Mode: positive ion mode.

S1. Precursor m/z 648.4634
121.065 8 C8H9O+
133.086 8
135.085 2
147.082 2
261.222 2
305.245 10 C20H33O2+
331.261 3 C22H35O2+
349.268 5
491.284 11 C24H43O10+
492.298 3
587.408 3
601.245 2
613.428 2
631.442 63 C34H63O10+ loss of NH3
632.445 27
633.441 5
646.379 3
648.467 100 C34H66NO10+ precursor
-> The ion is C34H66NO10+. (p = 0.93). Retention time: 1827 s.

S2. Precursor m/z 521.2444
108.044 11 C6H6NO+
126.053 8
135.054 6
136.039 100 C7H6NO2+
137.042 9
146.028 5
154.051 10 C7H8NO3+
164.037 6
237.089 3
265.083 67 C12H13N2O5+
266.085 8
445.288 3
507.257 2
519.338 2
-> Antimycin A3, CCCCC1C(=O)OC(C)C(NC(=O)c2cccc(NC=O)c2O)C(=O)OC(C)C1OC(=O)CC(C)C or a close isomer (C26H36N2O9, [M+H]+). Likely class: Benzene and substituted derivatives. (p = 0.93). Retention time: 1718 s.
Chance of each structure for C26H36N2O9 [M+H]+: Antimycin A3, CCCCC1C(=O)OC(C)C(NC(=O)c2cccc(NC=O)c2O)C(=O)OC(C)C1OC(=O)CC(C)C 27%; Antimycin A3a 2'R-epimer, CCCCC1C(=O)OC(C)C(NC(=O)c2cccc(NC=O)c2O)C(=O)OC(C)C1OC(=O)C(C)CC 5%; other 68%

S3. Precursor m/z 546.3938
108.044 5
121.063 19
133.085 32
136.039 51
154.050 6 C7H8NO3+
265.083 41
291.232 38 C19H31O2+
292.236 7
306.175 5
315.179 8 C16H27O6+
335.259 18
359.210 5 C18H31O7+
403.232 72 C20H35O8+
404.234 16
529.374 100 C29H53O8+ loss of NH3
530.376 34
531.377 5
546.400 29 C29H56NO8+ precursor
-> The ion is C29H56NO8+. (p = 0.92). Retention time: 1801 s.

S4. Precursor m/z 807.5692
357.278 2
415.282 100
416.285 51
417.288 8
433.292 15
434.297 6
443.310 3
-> The ion is C48H80NaO8+. (p = 0.97). Retention time: 1720 s.

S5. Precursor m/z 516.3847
105.066 8
120.043 33
121.060 24
133.085 16
291.232 22
298.181 21
305.248 27
315.180 11 C16H27O6+
335.261 17
349.266 7
355.212 14
359.205 100 C18H31O7+
360.209 14
373.224 11 C19H33O7+
499.363 78 C28H51O7+ loss of NH3
500.366 23
514.329 33
514.815 12
-> The ion is C28H54NO7+. (p = 0.98). Retention time: 1829 s.

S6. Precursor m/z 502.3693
91.049 4
107.072 3
121.063 23
133.085 22
262.151 5
271.152 6
284.163 10
291.231 35
292.229 6
306.182 4
315.185 9 C16H27O6+
335.258 11
359.205 100 C18H31O7+
360.208 20
485.347 56 C27H49O7+ loss of NH3
486.346 16 C26H48NO7+ loss of CH4
487.353 3
502.373 9 C27H52NO7+ precursor
-> C27H52NO7+; most likely C27H48O7 as [M+NH4]+. No structure assigned. (p = 0.94). Retention time: 1805 s.
Chance of each structure for C27H48O7 [M+NH4]+: CCCCCCC(C)(C)c1ccc(OCCOCCOCCOCCOCCOCCO)cc1 16%; CCCCCCCCCc1ccc(OCCOCCOCCOCCOCCOCCO)cc1 4%; other 80%

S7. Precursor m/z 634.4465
121.064 10 C8H9O+
131.070 2
133.085 14 C6H13O3+
147.081 2
291.230 16 C19H31O2+
292.234 3
317.248 2
335.258 9 C21H35O3+
350.205 2
372.217 3
491.287 15 C24H43O10+
492.290 4
529.376 2
573.398 4 C31H57O9+ loss of C2H7NO
617.425 78 C33H61O10+ loss of NH3
618.430 31
619.427 8
634.451 100 C33H64NO10+ precursor
-> The ion is C33H64NO10+. (p = 0.91). Retention time: 1798 s.

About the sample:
Species: Streptomyces
Mass spectrometer: GCT
Material: bacterial culture isolated from marine sponge
Setting: marine sponge-associated
Project: Streptomyces from around Sabang island
Accession: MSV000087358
